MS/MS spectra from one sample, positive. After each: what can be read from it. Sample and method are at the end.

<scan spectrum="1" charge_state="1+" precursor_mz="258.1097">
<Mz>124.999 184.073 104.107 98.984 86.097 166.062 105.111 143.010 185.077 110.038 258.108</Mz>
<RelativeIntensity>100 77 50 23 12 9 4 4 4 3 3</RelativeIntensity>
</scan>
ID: [M+H]+, C8H20NO6P, C[N+](C)(C)CCOP(=O)([O-])OCC(O)CO, Glycero-3-phosphocholine [level 2]. Belongs to Lipids and lipid-like molecules / Glycerophospholipids. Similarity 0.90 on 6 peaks. RT 19 s.
Peak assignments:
- 86.097 = C5H12N+
- 98.984 = H4O4P+
- 104.107 = C5H14NO+ choline
- 124.999 = C2H6O4P+
- 166.062 = C5H13NO3P+ from *P(=O)([O-])OCC[N+](C)(C)C
- 184.073 = C5H15NO4P+ phosphocholine head group
- 258.108 = C8H21NO6P+ precursor

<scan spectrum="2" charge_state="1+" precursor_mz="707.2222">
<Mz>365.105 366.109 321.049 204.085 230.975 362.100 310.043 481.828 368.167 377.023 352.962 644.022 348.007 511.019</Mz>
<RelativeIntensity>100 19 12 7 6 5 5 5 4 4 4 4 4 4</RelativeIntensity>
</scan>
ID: Composition C24H44NaO22+; not identified further. RT 47 s.
Peak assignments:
- 230.975 = C5H4NaO9+
- 352.962 = C9H5O15+
- 365.105 = C12H22NaO11+

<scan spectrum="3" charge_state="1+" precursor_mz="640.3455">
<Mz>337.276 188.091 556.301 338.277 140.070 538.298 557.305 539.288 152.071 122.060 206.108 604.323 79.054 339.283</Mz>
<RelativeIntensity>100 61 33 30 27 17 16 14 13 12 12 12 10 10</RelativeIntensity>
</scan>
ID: Likely formula C29H54NO12P ([M+H]+, ion C29H55NO12P+). Class: Glycerophospholipids. RT 370 s.
Peak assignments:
- 79.054 = C6H7+
- 122.060 = C7H8NO+
- 140.070 = C7H10NO2+
- 152.071 = C8H10NO2+
- 188.091 = C8H14NO4+
- 206.108 = C16H14+•
- 337.276 = C24H35N+•
- 556.301 = C28H47NO8P+
- 604.323 = C29H51NO10P+
Possible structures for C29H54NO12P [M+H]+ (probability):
- CCCCCC=CCC=CCCCCCCCC(=O)OCC(O)COP(=O)(O)OCCNCC1(O)OCC(O)C(O)C1O 44%
- CCCCCC=CCC=CCCCCCCCC(=O)OC(CO)COP(=O)(O)OCCNCC1(O)OCC(O)C(O)C1O 27%
- Hexosyl LPE 18:2, CCCCCC=CCC=CCCCCCCCC(=O)OC(CO)COP(=O)(O)OCCNC1OC(CO)C(O)C(O)C1O 6%
- something else 23%

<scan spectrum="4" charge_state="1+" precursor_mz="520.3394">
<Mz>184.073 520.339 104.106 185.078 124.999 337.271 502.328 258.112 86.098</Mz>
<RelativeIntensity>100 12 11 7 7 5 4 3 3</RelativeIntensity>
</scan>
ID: lysophosphatidylcholine; LPC 18:2; C26H50NO7P; [M+H]+. RT 379 s.
Peak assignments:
- 104.106 = C5H14NO+
- 124.999 = C2H6O4P+
- 184.073 = C5H15NO4P+
- 337.271 = C21H37O3+
- 502.328 = C26H49NO6P+
- 520.339 = C26H51NO7P+ precursor

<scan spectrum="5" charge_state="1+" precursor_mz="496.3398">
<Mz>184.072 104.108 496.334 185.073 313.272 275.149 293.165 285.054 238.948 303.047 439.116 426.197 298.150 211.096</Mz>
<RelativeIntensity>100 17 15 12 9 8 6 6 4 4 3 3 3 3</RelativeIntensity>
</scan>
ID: lysophosphatidylcholine; LPC 16:0; C24H50NO7P; [M+H]+. RT 394 s.
Peak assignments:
- 104.108 = C5H14NO+
- 184.072 = C9H12O4+•
- 313.272 = C19H37O3+
- 496.334 = C24H51NO7P+ precursor

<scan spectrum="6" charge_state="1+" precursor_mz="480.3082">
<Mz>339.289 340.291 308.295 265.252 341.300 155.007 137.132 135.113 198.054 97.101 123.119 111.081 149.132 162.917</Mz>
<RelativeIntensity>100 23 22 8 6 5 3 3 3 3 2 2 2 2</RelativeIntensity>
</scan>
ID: LPE 18:1, C23H46NO7P, [M+H]+; lysophosphatidylethanolamine by its class-specific fragments. RT 400 s.
Peak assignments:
- 265.252 = C18H33O+
- 308.295 = C20H38NO+
- 339.289 = C21H39O3+

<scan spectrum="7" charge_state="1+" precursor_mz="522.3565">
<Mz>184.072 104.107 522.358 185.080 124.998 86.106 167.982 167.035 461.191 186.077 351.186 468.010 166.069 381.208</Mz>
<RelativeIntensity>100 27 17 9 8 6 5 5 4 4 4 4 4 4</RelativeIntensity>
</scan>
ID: Fragments are those of a lysophosphatidylcholine. Mass fits LPC 18:1, C26H52NO7P, as [M+H]+. RT 403 s.
Peak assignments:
- 104.107 = C5H14NO+
- 184.072 = C5H15NO4P+
- 185.080 = C9H13O4+
- 522.358 = C26H53NO7P+ precursor

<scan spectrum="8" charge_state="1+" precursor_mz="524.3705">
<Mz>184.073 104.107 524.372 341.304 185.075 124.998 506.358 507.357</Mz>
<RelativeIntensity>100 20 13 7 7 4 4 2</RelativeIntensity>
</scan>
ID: Fragments are those of a lysophosphatidylcholine. Mass fits LPC 18:0, C26H54NO7P, as [M+H]+. RT 429 s.
Peak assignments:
- 104.107 = C5H14NO+
- 184.073 = C5H15NO4P+
- 341.304 = C21H41O3+
- 524.372 = C26H55NO7P+ precursor

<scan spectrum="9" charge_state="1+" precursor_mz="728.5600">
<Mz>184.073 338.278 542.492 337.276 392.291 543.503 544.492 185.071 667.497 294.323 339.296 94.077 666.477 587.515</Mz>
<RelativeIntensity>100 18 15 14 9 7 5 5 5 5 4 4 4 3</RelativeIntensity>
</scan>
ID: Composition C41H79NO7P+; not identified further. Class: Glycerophospholipids. RT 540 s.
Peak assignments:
- 184.073 = C5H15NO4P+
- 337.276 = C24H35N+•
- 392.291 = C20H43NO4P+
- 542.492 = C36H64NO2+

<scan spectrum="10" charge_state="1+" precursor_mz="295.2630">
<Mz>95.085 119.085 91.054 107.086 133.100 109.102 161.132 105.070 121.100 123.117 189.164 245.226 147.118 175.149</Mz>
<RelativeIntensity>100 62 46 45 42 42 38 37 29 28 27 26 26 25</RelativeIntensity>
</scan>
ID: Composition C19H35O2+; not identified further. Class: Fatty Acyls. RT 544 s.
Peak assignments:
- 91.054 = C7H7+
- 95.085 = C7H11+
- 105.070 = C8H9+
- 107.086 = C8H11+
- 119.085 = C9H11+
- 123.117 = C9H15+
- 161.132 = C12H17+
- 245.226 = C18H29+

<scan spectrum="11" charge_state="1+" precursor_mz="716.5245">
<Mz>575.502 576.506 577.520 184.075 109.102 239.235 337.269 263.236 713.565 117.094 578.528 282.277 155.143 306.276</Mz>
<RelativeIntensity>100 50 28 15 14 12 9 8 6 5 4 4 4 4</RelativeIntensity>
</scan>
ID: Composition C39H75NO8P+; not identified further. Class: Glycerophospholipids. RT 551 s.
Peak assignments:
- 184.075 = C12H10NO+
- 239.235 = C16H31O+
- 263.236 = C18H31O+
- 575.502 = C37H67O4+
- 577.520 = C37H69O4+

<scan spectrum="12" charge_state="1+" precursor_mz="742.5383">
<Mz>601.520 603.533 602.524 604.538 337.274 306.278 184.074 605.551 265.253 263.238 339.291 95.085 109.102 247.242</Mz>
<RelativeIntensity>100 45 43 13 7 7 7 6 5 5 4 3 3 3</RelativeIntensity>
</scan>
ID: Composition C41H77NO8P+; not identified further. Class: Glycerophospholipids. RT 558 s.
Peak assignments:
- 184.074 = C5H15NO4P+
- 265.253 = C18H33O+
- 306.278 = C20H36NO+
- 337.274 = C21H37O3+
- 601.520 = C39H69O4+
- 603.533 = C39H71O4+
- 605.551 = C39H73O4+

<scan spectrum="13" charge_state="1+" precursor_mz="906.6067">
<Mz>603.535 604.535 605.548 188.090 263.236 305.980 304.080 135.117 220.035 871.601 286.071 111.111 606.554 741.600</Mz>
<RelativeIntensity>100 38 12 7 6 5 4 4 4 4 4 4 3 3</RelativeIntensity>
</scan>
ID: Composition C47H89NO13P+; not identified further. Class: Glycerophospholipids. RT 564 s.
Peak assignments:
- 135.117 = C10H15+
- 263.236 = C18H31O+
- 603.535 = C39H71O4+
- 605.548 = C39H73O4+

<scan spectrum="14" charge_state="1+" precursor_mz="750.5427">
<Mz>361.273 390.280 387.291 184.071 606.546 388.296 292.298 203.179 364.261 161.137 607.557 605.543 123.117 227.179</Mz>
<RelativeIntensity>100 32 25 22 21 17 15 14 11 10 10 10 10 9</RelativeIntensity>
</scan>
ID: Composition C43H77NO7P+; not identified further. Class: Glycerophospholipids. RT 567 s.
Peak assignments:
- 123.117 = C9H15+
- 203.179 = C15H23+
- 227.179 = C17H23+
- 292.298 = C20H38N+
- 361.273 = C23H37O3+
- 364.261 = C18H39NO4P+
- 387.291 = C28H37N+•
- 388.296 = C21H43NO3P+
- 390.280 = C27H36NO+
- 606.546 = C38H72NO4+

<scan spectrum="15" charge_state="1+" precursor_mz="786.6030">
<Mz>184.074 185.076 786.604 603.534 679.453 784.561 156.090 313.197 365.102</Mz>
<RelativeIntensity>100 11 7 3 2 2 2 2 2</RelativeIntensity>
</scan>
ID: Level 3: PC 36:2 | C44H84NO8P | [M+H]+. RT 583 s.
Peak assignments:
- 184.074 = C5H15NO4P+
- 786.604 = C44H85NO8P+ precursor

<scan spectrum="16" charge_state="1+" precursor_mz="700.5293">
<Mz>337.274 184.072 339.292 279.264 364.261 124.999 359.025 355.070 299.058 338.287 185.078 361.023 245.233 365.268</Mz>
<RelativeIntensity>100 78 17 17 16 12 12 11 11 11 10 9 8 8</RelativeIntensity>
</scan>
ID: Ion formula probably C39H75NO7P+. Class: Glycerophospholipids. RT 586 s.
Peak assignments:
- 124.999 = C2H6O4P+
- 184.072 = C5H15NO4P+
- 337.274 = C21H37O3+
- 339.292 = C24H37N+•
- 364.261 = C18H39NO4P+
- 365.268 = C22H37O4+

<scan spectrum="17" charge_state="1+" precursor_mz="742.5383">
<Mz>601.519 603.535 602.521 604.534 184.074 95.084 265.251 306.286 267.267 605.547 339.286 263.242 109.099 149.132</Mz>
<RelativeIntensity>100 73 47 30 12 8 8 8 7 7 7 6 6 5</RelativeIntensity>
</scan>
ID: Composition C41H77NO8P+; not identified further. Class: Glycerophospholipids. RT 588 s.
Peak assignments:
- 149.132 = C11H17+
- 184.074 = C5H15NO4P+
- 265.251 = C18H33O+
- 267.267 = C18H35O+
- 601.519 = C39H69O4+
- 603.535 = C39H71O4+
- 605.547 = C39H73O4+

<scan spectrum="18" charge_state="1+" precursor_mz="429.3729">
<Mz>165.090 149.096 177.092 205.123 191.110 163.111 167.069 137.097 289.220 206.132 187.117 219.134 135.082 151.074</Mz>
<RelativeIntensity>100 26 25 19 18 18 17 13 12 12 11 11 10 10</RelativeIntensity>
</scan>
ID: Composition C29H49O2+; not identified further. RT 609 s.
Peak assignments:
- 149.096 = C10H13O+
- 163.111 = C11H15O+
- 165.090 = C10H13O2+
- 205.123 = C13H17O2+

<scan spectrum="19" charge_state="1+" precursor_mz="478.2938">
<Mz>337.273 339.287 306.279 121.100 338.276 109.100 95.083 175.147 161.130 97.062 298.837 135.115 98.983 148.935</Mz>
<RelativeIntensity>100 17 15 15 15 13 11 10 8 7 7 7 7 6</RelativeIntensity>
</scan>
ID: Fragments are those of a lysophosphatidylethanolamine. Mass fits LPE 18:2, C23H44NO7P, as [M+H]+. RT 728 s.
Peak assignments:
- 121.100 = C9H13+
- 175.147 = C13H19+
- 306.279 = C20H36NO+
- 337.273 = C21H37O3+
- 339.287 = C21H39O3+

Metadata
Source: Homo sapiens
Mass spectrometer: maXis
Sample metadata: material: breast milk; clinical group: healthy; extract: methanol-water (4:1); method: positive ESI, C18 RP-UPLC, maXis Impact, 10 uL injection
Keywords: breast milk, GNPS, SEED CMI
